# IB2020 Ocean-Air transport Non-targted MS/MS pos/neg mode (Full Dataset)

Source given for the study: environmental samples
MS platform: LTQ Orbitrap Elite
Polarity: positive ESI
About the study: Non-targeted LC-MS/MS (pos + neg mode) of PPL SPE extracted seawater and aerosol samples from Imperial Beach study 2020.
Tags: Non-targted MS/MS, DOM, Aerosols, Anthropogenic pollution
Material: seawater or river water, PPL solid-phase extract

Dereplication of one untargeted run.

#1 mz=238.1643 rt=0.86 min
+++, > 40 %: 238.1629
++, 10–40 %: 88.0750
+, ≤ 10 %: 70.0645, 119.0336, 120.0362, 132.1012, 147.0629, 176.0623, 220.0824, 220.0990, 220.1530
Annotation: Likely formula C10H23NO5 ([M+H]+, ion C10H24NO5+). Estimated probability 0.91.
Ranked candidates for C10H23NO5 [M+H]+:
OCCOCCOCCN(CCO)CCO, p=0.08
OCCNCCOCCOCCOCCO, p=0.05
something else, p=0.87
Peak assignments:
88.0750 = C4H10NO+
132.1012 = C6H14NO2+
220.1530 = C10H22NO4+ loss of H2O
238.1629 = precursor

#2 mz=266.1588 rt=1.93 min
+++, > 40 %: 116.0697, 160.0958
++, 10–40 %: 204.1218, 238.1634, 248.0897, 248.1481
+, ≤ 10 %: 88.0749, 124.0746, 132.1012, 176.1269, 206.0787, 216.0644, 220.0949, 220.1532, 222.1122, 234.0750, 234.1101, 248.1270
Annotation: Likely formula C11H23NO6 ([M+H]+, ion C11H24NO6+). Estimated probability 0.86.
Peak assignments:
88.0749 = C4H10NO+
116.0697 = C5H10NO2+
132.1012 = C6H14NO2+
160.0958 = C7H14NO3+
204.1218 = C9H18NO4+ loss of C2H6O2
220.1532 = C10H22NO4+ loss of CH2O2
238.1634 = C10H24NO5+ loss of CO
248.1481 = C11H22NO5+ loss of H2O

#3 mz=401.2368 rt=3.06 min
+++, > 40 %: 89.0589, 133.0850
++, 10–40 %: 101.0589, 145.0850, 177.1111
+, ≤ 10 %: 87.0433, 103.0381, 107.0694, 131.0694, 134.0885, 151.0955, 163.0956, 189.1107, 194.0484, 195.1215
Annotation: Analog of Nonaethylene glycol (OCCOCCOCCOCCOCCOCCOCCOCCOCCO); mass difference -14.0157, -CH2. Formula C17H36O10, [M+H]+. The formula is firmer than the structure.
Peak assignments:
87.0433 = C4H7O2+
89.0589 = C4H9O2+
107.0694 = C4H11O3+
131.0694 = C6H11O3+
133.0850 = C6H13O3+
163.0956 = C7H15O4+
177.1111 = C8H17O4+
195.1215 = C8H19O5+

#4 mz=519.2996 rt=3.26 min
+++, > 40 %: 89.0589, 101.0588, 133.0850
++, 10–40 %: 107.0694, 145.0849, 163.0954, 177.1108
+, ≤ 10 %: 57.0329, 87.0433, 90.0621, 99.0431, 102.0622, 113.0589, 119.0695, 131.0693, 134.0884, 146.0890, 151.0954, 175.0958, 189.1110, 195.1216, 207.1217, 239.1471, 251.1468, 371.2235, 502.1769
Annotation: Ion formula C22H47O13+; adduct and structure open. Estimated probability 0.99.
Peak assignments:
57.0329 = C3H5O+
87.0433 = C4H7O2+
89.0589 = C4H9O2+
99.0431 = C5H7O2+
101.0588 = C5H9O2+
107.0694 = C4H11O3+
119.0695 = C5H11O3+
131.0693 = C6H11O3+
133.0850 = C6H13O3+
145.0849 = C7H13O3+
151.0954 = C6H15O4+
163.0954 = C7H15O4+
177.1108 = C8H17O4+
195.1216 = C8H19O5+
207.1217 = C9H19O5+

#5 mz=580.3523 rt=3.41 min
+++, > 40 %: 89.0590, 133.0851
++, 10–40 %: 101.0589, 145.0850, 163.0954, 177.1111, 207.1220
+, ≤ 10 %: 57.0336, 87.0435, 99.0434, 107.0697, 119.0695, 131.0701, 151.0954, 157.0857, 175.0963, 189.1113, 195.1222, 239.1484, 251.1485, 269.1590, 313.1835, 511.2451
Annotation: Likely formula C24H50O14 ([M+NH4]+, ion C24H54NO14+). Estimated probability 0.99.
Ranked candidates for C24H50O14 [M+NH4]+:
OCCOCCOCCOCCOCC(O)COCCOCC(O)COCCOCCOCCOCCO (in silico), p=0.12
something else, p=0.88
Peak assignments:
87.0435 = C4H7O2+
89.0590 = C4H9O2+
99.0434 = C5H7O2+
101.0589 = C5H9O2+
107.0697 = C4H11O3+
119.0695 = C5H11O3+
131.0701 = C6H11O3+
133.0851 = C6H13O3+
145.0850 = C7H13O3+
151.0954 = C6H15O4+
163.0954 = C7H15O4+
177.1111 = C8H17O4+
189.1113 = C9H17O4+
195.1222 = C8H19O5+
207.1220 = C9H19O5+

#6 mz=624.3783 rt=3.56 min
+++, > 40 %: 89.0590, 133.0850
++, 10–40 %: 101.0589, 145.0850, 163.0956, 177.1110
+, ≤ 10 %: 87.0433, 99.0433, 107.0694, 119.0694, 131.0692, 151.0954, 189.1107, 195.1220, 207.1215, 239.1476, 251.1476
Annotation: Likely formula C26H54O15 ([M+NH4]+, ion C26H58NO15+). Estimated probability 0.96.
Peak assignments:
87.0433 = C4H7O2+
89.0590 = C4H9O2+
99.0433 = C5H7O2+
101.0589 = C5H9O2+
107.0694 = C4H11O3+
133.0850 = C6H13O3+
145.0850 = C7H13O3+
151.0954 = C6H15O4+
163.0956 = C7H15O4+
177.1110 = C8H17O4+
189.1107 = C9H17O4+
195.1220 = C8H19O5+
207.1215 = C9H19O5+
251.1476 = C11H23O6+

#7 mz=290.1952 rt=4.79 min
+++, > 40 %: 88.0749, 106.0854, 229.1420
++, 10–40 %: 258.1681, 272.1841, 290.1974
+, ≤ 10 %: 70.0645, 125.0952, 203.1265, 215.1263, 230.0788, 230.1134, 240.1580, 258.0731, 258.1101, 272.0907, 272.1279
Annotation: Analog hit: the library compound | O=C(CCCCCCCCCO)N(CCO)CCO | [M+H]+ | delta +13.9793 | +O -H2. So [M+H]+ of C14H27NO5. The formula is firmer than the structure.
Peak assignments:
70.0645 = C4H8N+
88.0749 = C4H10NO+
106.0854 = C4H12NO2+
125.0952 = C8H13O+
229.1420 = C12H21O4+ loss of C2H7NO
272.1841 = C14H26NO4+ loss of H2O
290.1974 = precursor

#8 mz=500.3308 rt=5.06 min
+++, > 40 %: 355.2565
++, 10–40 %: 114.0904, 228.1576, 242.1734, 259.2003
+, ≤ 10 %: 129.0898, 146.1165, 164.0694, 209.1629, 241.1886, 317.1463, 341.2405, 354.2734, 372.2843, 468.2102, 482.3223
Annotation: Likely formula C25H45N3O7 ([M+H]+, ion C25H46N3O7+). Class: Fatty Acyls. Estimated probability 0.97.
Peak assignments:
114.0904 = C6H12NO+
129.0898 = C7H13O2+
228.1576 = C12H22NO3+
241.1886 = C13H25N2O2+
242.1734 = C13H24NO3+
259.2003 = C13H27N2O3+
341.2405 = C18H33N2O4+
354.2734 = C19H36N3O3+
355.2565 = C19H35N2O4+

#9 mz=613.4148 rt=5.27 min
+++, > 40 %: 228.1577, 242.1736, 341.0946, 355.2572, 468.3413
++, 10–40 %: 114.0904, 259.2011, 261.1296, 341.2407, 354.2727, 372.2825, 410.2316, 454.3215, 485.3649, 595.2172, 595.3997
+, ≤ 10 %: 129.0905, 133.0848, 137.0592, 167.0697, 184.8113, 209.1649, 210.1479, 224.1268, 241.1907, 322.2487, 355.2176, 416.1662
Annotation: Likely formula C31H56N4O8 ([M+H]+, ion C31H57N4O8+). Class: Fatty Acyls. Estimated probability 0.90.
Peak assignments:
114.0904 = C6H12NO+
129.0905 = C7H13O2+
137.0592 = C8H9O2+
167.0697 = C9H11O3+
210.1479 = C12H20NO2+
224.1268 = C12H18NO3+
228.1577 = C12H22NO3+
242.1736 = C13H24NO3+
341.2407 = C18H33N2O4+
354.2727 = C19H36N3O3+
355.2572 = C19H35N2O4+
372.2825 = C19H38N3O4+

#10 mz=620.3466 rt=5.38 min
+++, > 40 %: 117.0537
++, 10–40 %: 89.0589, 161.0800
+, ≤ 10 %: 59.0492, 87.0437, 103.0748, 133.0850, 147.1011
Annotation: Likely formula C26H50O15 ([M+NH4]+, ion C26H54NO15+). Estimated probability 0.98.
Ranked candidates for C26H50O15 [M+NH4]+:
COC(=O)COCCOCCOCCOCCOCCOCCOCCOCCOCCOCCOCC(=O)OC, p=0.45
O=C(O)CCOCCOCCOCCOCCOCCOCCOCCOCCOCCOCCOCCC(=O)O, p=0.24
something else, p=0.31
Peak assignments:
59.0492 = C3H7O+
89.0589 = C4H9O2+
117.0537 = C5H9O3+
133.0850 = C6H13O3+
161.0800 = C7H13O4+

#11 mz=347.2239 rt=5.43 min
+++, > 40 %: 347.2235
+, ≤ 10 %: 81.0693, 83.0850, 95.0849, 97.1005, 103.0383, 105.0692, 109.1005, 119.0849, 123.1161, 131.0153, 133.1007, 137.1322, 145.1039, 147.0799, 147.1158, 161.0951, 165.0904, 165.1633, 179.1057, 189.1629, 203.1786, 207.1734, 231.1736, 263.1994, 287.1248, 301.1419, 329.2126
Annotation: Formula C18H34O4S ([M+H]+), rings plus double bonds: 2. No structure assigned.
Peak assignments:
81.0693 = C6H9+
83.0850 = C6H11+
95.0849 = C7H11+
97.1005 = C7H13+
103.0383 = C4H7O3+
105.0692 = C8H9+
109.1005 = C8H13+
119.0849 = C9H11+
123.1161 = C9H15+
131.0153 = C5H7O2S+
133.1007 = C10H13+
137.1322 = C10H17+
145.1039 = C8H17S+
147.0799 = C10H11O+
147.1158 = C11H15+
161.0951 = C11H13O+
165.0904 = C10H13O2+
165.1633 = C12H21+
179.1057 = C11H15O2+
189.1629 = C14H21+
203.1786 = C15H23+
207.1734 = C14H23O+
231.1736 = C16H23O+
263.1994 = C17H27O2+ loss of CH8O2S
329.2126 = C18H33O3S+ loss of H2O
347.2235 = precursor

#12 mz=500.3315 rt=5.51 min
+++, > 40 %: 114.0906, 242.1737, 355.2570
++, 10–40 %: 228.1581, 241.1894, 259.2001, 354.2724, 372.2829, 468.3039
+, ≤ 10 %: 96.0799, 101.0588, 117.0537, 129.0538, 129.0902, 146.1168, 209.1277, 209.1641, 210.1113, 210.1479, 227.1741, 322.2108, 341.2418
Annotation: Likely formula C25H45N3O7 ([M+H]+, ion C25H46N3O7+). Class: Fatty Acyls. Estimated probability 0.99.
Peak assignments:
114.0906 = C6H12NO+
129.0538 = C6H9O3+
129.0902 = C7H13O2+
146.1168 = C7H16NO2+
209.1277 = C11H17N2O2+
228.1581 = C12H22NO3+
241.1894 = C13H25N2O2+
242.1737 = C13H24NO3+
259.2001 = C13H27N2O3+
322.2108 = C17H28N3O3+
341.2418 = C18H33N2O4+
354.2724 = C19H36N3O3+
355.2570 = C19H35N2O4+
372.2829 = C19H38N3O4+
468.3039 = C24H42N3O6+ loss of CH4O

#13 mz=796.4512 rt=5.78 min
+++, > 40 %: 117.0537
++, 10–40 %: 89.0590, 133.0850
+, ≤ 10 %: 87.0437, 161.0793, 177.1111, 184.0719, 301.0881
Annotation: Likely formula C34H66O19 ([M+NH4]+, ion C34H70NO19+). Class: Carboxylic acids and derivatives. Estimated probability 0.95.
Ranked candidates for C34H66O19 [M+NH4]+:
COC(=O)COCCOCCOCCOCCOCCOCCOCCOCCOCCOCCOCCOCCOCCOCCOCC(=O)OC, p=0.49
O=C(O)CCOCCOCCOCCOCCOCCOCCOCCOCCOCCOCCOCCOCCOCCOCCOCCC(=O)O, p=0.13
something else, p=0.38
Peak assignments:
89.0590 = C4H9O2+
117.0537 = C5H9O3+
133.0850 = C6H13O3+
161.0793 = C7H13O4+

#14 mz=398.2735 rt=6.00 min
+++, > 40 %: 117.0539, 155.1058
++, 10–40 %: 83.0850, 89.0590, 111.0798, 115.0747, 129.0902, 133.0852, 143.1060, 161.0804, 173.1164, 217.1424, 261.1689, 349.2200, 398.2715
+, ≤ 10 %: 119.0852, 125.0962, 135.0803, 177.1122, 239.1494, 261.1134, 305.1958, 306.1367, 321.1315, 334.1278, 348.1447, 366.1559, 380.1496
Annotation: Likely formula C18H36O8 ([M+NH4]+, ion C18H40NO8+). Estimated probability 0.98.
Peak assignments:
83.0850 = C6H11+
89.0590 = C4H9O2+
111.0798 = C7H11O+
115.0747 = C6H11O2+
117.0539 = C5H9O3+
125.0962 = C8H13O+
129.0902 = C7H13O2+
133.0852 = C6H13O3+
143.1060 = C8H15O2+
155.1058 = C9H15O2+
161.0804 = C7H13O4+
173.1164 = C9H17O3+
217.1424 = C11H21O4+
349.2200 = C17H33O7+ loss of CH7NO
398.2715 = precursor

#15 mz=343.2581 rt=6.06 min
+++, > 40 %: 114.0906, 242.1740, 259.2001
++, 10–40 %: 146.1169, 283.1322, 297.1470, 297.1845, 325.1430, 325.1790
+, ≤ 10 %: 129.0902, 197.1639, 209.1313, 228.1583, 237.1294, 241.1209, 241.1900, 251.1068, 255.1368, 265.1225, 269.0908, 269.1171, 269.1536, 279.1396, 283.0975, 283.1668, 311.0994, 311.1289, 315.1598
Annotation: Likely formula C18H34N2O4 ([M+H]+, ion C18H35N2O4+). Estimated probability 0.98.
Peak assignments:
114.0906 = C6H12NO+
129.0902 = C7H13O2+
146.1169 = C7H16NO2+
197.1639 = C11H21N2O+
228.1583 = C12H22NO3+
241.1900 = C13H25N2O2+
242.1740 = C13H24NO3+
259.2001 = C13H27N2O3+ loss of C5H8O

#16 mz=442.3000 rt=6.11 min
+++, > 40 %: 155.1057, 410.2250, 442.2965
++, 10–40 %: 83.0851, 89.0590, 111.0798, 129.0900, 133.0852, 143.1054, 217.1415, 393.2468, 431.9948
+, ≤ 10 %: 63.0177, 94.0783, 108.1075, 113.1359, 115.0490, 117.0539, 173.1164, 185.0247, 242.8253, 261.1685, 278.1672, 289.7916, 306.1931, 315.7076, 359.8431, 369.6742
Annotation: Likely formula C20H40O9 ([M+NH4]+, ion C20H44NO9+). Estimated probability 0.92.
Peak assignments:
83.0851 = C6H11+
89.0590 = C4H9O2+
111.0798 = C7H11O+
117.0539 = C5H9O3+
129.0900 = C7H13O2+
133.0852 = C6H13O3+
143.1054 = C8H15O2+
155.1057 = C9H15O2+
173.1164 = C9H17O3+
217.1415 = C11H21O4+
442.2965 = precursor

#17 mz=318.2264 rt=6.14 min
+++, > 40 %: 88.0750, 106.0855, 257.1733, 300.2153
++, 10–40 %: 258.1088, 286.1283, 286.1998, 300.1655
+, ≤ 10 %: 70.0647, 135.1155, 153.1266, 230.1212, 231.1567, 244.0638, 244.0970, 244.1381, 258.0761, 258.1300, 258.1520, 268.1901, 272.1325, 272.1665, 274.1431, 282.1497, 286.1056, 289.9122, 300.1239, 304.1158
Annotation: Likely formula C16H31NO5 ([M+H]+, ion C16H32NO5+). Estimated probability 0.95.
Ranked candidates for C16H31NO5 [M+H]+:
O=C(O)CCCCCCCCCCC(=O)OCCNCCO (in silico), p=0.20
something else, p=0.80
Peak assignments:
70.0647 = C4H8N+
88.0750 = C4H10NO+
106.0855 = C4H12NO2+
153.1266 = C10H17O+
257.1733 = C14H25O4+ loss of C2H7NO
286.1998 = C15H28NO4+ loss of CH4O
300.2153 = C16H30NO4+ loss of H2O

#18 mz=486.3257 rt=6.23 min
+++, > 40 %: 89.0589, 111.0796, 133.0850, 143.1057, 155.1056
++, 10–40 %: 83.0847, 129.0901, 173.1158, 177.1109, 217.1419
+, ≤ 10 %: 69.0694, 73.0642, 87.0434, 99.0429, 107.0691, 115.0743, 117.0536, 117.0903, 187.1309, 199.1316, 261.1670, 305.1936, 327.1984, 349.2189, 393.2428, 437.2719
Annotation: Likely formula C22H44O10 ([M+NH4]+, ion C22H48NO10+). Estimated probability 0.98.
Peak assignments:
83.0847 = C6H11+
89.0589 = C4H9O2+
111.0796 = C7H11O+
117.0536 = C5H9O3+
129.0901 = C7H13O2+
133.0850 = C6H13O3+
143.1057 = C8H15O2+
155.1056 = C9H15O2+
173.1158 = C9H17O3+
177.1109 = C8H17O4+
217.1419 = C11H21O4+
261.1670 = C13H25O5+
437.2719 = C21H41O9+ loss of CH7NO

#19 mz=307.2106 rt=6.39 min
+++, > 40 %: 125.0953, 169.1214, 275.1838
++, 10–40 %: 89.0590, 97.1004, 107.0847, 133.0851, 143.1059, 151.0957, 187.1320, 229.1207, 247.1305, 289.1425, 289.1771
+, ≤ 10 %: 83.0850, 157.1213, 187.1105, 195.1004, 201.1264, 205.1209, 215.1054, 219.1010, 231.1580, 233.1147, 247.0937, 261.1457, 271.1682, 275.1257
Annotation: Likely formula C15H30O6 ([M+H]+, ion C15H31O6+). Class: Fatty Acyls. Estimated probability 0.97.
Ranked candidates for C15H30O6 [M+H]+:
COCCCCCCCC(=O)OCCOCCOCCO (in silico), p=0.07
COC(=O)CCCCCCCOCCOCCOCCO (in silico), p=0.03
something else, p=0.90
Peak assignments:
83.0850 = C6H11+
89.0590 = C4H9O2+
97.1004 = C7H13+
107.0847 = C8H11+
125.0953 = C8H13O+
133.0851 = C6H13O3+
143.1059 = C8H15O2+
151.0957 = C6H15O4+
157.1213 = C9H17O2+
187.1320 = C10H19O3+
205.1209 = C13H17O2+
231.1580 = C12H23O4+ loss of C3H8O2
275.1838 = C14H27O5+ loss of CH4O

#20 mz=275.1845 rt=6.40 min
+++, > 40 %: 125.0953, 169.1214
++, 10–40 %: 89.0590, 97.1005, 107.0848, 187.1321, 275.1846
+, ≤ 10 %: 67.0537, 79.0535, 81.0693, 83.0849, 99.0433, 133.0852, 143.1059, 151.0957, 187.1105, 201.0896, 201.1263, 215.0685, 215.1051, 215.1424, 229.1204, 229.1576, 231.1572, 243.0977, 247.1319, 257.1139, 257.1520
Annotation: Ion formula C14H27O5+; adduct and structure open. Estimated probability 1.00.
Peak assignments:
79.0535 = C6H7+
81.0693 = C6H9+
83.0849 = C6H11+
89.0590 = C4H9O2+
97.1005 = C7H13+
99.0433 = C5H7O2+
107.0848 = C8H11+
125.0953 = C8H13O+
133.0852 = C6H13O3+
143.1059 = C8H15O2+
151.0957 = C6H15O4+
169.1214 = C10H17O2+
187.1321 = C10H19O3+ loss of C4H8O2
231.1572 = C12H23O4+ loss of C2H4O
275.1846 = precursor

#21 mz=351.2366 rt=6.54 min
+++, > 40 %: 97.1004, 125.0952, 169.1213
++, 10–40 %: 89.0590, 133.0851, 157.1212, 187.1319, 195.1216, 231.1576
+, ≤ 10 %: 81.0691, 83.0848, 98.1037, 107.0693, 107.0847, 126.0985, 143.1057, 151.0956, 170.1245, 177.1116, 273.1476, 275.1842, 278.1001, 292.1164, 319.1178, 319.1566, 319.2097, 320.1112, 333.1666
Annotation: Likely formula C17H34O7 ([M+H]+, ion C17H35O7+). Estimated probability 0.98.
Peak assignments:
83.0848 = C6H11+
89.0590 = C4H9O2+
97.1004 = C7H13+
107.0693 = C4H11O3+
107.0847 = C8H11+
125.0952 = C8H13O+
133.0851 = C6H13O3+
143.1057 = C8H15O2+
151.0956 = C6H15O4+
157.1212 = C9H17O2+
169.1213 = C10H17O2+
177.1116 = C8H17O4+
187.1319 = C10H19O3+
195.1216 = C8H19O5+
231.1576 = C12H23O4+
319.2097 = C16H31O6+ loss of CH4O

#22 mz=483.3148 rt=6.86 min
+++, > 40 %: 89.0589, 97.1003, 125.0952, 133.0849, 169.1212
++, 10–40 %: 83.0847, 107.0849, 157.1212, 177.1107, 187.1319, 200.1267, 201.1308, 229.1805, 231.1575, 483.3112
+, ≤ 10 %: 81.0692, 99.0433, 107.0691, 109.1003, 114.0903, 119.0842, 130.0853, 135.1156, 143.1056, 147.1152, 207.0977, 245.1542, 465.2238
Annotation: Ion formula C23H47O10+; adduct and structure open. This ion alone may not settle the call. Estimated probability 0.93.
Peak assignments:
81.0692 = C6H9+
83.0847 = C6H11+
89.0589 = C4H9O2+
97.1003 = C7H13+
107.0691 = C4H11O3+
107.0849 = C8H11+
109.1003 = C8H13+
125.0952 = C8H13O+
133.0849 = C6H13O3+
143.1056 = C8H15O2+
147.1152 = C11H15+
157.1212 = C9H17O2+
169.1212 = C10H17O2+
177.1107 = C8H17O4+
187.1319 = C10H19O3+
231.1575 = C12H23O4+
483.3112 = precursor
